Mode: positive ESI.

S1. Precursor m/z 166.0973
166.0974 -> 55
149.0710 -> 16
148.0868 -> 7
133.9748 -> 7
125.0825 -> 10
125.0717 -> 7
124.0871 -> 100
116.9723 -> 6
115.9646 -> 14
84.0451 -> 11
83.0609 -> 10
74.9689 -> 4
Composition C8H12N3O+; not identified further. Estimated probability 0.96. Elutes at 704 s.
Annotated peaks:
83.0609 = C4H7N2+ (C4H5NO lost)
84.0451 = C4H6NO+ (C4H6N2 lost)
124.0871 = C6H10N3+ (C2H2O lost)
125.0717 = C6H9N2O+ (C2H3N lost)
148.0868 = C8H10N3+ (H2O lost)
149.0710 = C8H9N2O+ (NH3 lost)
166.0974 = precursor

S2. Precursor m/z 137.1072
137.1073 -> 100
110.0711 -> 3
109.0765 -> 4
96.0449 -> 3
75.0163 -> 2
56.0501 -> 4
Composition C8H13N2+; not identified further. Estimated probability 0.94. Elutes at 704 s.
Annotated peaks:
56.0501 = C3H6N+ (C5H7N lost)
109.0765 = C6H9N2+ (C2H4 lost)
137.1073 = precursor

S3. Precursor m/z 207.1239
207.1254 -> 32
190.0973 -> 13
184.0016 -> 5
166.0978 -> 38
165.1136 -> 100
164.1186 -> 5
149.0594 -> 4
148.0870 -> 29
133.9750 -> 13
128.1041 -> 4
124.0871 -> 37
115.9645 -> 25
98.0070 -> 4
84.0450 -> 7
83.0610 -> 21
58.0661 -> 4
Composition C10H15N4O+; not identified further. Estimated probability 0.95. Elutes at 706 s.
Annotated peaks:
83.0610 = C4H7N2+
84.0450 = C4H6NO+
124.0871 = C6H10N3+ (C4H5NO lost)
148.0870 = C8H10N3+ (C2H5NO lost)
164.1186 = C9H14N3+ (HNCO lost)
165.1136 = C8H13N4+ (C2H2O lost)
166.0978 = C8H12N3O+ (C2H3N lost)
190.0973 = C10H12N3O+ (NH3 lost)
207.1254 = precursor

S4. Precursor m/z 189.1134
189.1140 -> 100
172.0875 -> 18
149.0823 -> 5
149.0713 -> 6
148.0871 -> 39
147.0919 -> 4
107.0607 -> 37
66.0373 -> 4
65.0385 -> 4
Composition C10H13N4+; not identified further. Estimated probability 0.99. Elutes at 706 s.
Annotated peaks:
65.0385 = C5H5+
107.0607 = C6H7N2+ (C4H6N2 lost)
147.0919 = C9H11N2+ (CH2N2 lost)
148.0871 = C8H10N3+ (C2H3N lost)
149.0823 = C7H9N4+ (C3H4 lost)
172.0875 = C10H10N3+ (NH3 lost)
189.1140 = precursor

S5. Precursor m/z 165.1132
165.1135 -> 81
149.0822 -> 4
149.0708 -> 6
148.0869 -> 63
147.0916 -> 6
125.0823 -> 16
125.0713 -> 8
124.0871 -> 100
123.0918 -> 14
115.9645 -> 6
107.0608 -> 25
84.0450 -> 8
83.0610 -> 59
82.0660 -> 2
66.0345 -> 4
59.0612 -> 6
Composition C8H13N4+; not identified further. Estimated probability 1.00. Elutes at 706 s.
Annotated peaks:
59.0612 = C2H7N2+
66.0345 = C4H4N+ (C4H9N3 lost)
83.0610 = C4H7N2+ (C4H6N2 lost)
107.0608 = C6H7N2+ (C2H6N2 lost)
123.0918 = C7H11N2+ (CH2N2 lost)
124.0871 = C6H10N3+ (C2H3N lost)
125.0823 = C5H9N4+ (C3H4 lost)
148.0869 = C8H10N3+ (NH3 lost)
165.1135 = precursor

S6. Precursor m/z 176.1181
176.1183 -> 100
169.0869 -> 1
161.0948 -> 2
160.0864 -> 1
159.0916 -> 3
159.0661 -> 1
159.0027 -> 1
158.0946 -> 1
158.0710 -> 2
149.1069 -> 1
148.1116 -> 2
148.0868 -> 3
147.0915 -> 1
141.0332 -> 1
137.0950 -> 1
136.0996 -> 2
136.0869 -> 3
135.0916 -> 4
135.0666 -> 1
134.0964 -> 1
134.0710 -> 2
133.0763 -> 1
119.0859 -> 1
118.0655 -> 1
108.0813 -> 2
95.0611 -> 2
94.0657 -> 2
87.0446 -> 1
Composition C10H14N3+; not identified further. Estimated probability 0.99. Elutes at 709 s.
Annotated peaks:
94.0657 = C6H8N+ (C4H6N2 lost)
95.0611 = C5H7N2+ (C5H7N lost)
108.0813 = C7H10N+ (C3H4N2 lost)
118.0655 = C8H8N+ (C2H6N2 lost)
119.0859 = C9H11+ (CH3N3 lost)
133.0763 = C8H9N2+ (C2H5N lost)
134.0710 = C7H8N3+ (C3H6 lost)
134.0964 = C9H12N+ (CH2N2 lost)
135.0916 = C8H11N2+ (C2H3N lost)
136.0869 = C7H10N3+ (C3H4 lost)
136.0996 = C8H12N2+•
137.0950 = C7H11N3+•
147.0915 = C9H11N2+ (CH3N lost)
148.0868 = C8H10N3+ (C2H4 lost)
149.1069 = C9H13N2+ (HCN lost)
159.0916 = C10H11N2+ (NH3 lost)
160.0864 = C9H10N3+ (CH4 lost)
161.0948 = C9H11N3+•
176.1183 = precursor

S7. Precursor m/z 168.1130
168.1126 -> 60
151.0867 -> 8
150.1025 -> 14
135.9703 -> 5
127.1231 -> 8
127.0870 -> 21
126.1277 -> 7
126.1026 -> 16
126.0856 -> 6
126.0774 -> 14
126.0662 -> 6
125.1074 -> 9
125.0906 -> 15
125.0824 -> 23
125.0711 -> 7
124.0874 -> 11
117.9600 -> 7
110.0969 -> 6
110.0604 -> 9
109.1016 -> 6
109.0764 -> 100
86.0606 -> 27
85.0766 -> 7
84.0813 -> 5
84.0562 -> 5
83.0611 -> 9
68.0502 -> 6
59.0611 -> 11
Likely formula C8H13N3O ([M+H]+, ion C8H14N3O+). Estimated probability 0.85. Elutes at 709 s.
Annotated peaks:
59.0611 = C2H7N2+
68.0502 = C4H6N+
83.0611 = C4H7N2+ (C4H7NO lost)
84.0562 = C3H6N3+ (C5H8O lost)
84.0813 = C5H10N+ (C3H4N2O lost)
85.0766 = C4H9N2+ (C4H5NO lost)
86.0606 = C4H8NO+ (C4H6N2 lost)
109.0764 = C6H9N2+ (C2H5NO lost)
110.0604 = C6H8NO+ (C2H6N2 lost)
110.0969 = C7H12N+ (CH2N2O lost)
124.0874 = C6H10N3+ (C2H4O lost)
125.0711 = C6H9N2O+ (C2H5N lost)
125.1074 = C7H13N2+ (HNCO lost)
126.0662 = C5H8N3O+ (C3H6 lost)
126.1026 = C6H12N3+ (C2H2O lost)
127.0870 = C6H11N2O+ (C2H3N lost)
150.1025 = C8H12N3+ (H2O lost)
151.0867 = C8H11N2O+ (NH3 lost)
168.1126 = precursor

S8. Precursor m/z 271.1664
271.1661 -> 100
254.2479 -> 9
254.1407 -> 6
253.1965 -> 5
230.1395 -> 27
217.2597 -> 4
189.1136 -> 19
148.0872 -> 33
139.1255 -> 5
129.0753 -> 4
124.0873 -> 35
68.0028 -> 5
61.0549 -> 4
Composition C14H19N6+; not identified further. Another ion of the same compound would help confirm this. Estimated probability 0.96. Elutes at 710 s.
Annotated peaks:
124.0873 = C6H10N3+
148.0872 = C8H10N3+
189.1136 = C10H13N4+ (C4H6N2 lost)
254.1407 = C14H16N5+ (NH3 lost)
271.1661 = precursor

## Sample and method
Organism or sample type: Rattus norvegicus
Acquired on: Q Exactive
Study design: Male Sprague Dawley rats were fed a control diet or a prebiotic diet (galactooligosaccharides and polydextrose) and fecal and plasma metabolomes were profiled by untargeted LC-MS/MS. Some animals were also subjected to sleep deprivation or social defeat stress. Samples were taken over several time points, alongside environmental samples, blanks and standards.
Material: feces
Latitude and longitude as deposited: 42.06 N, 87.67 W
Treatment: prebiotic diet (GOS and polydextrose)
Time: time point 4
Sleep: sleep deprivation
Strain: Sprague Dawley
Extract: methanol-water methanol-water (1:1)
Method: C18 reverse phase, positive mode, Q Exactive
Title: ONR Primary - Stool and Plasma
Accession: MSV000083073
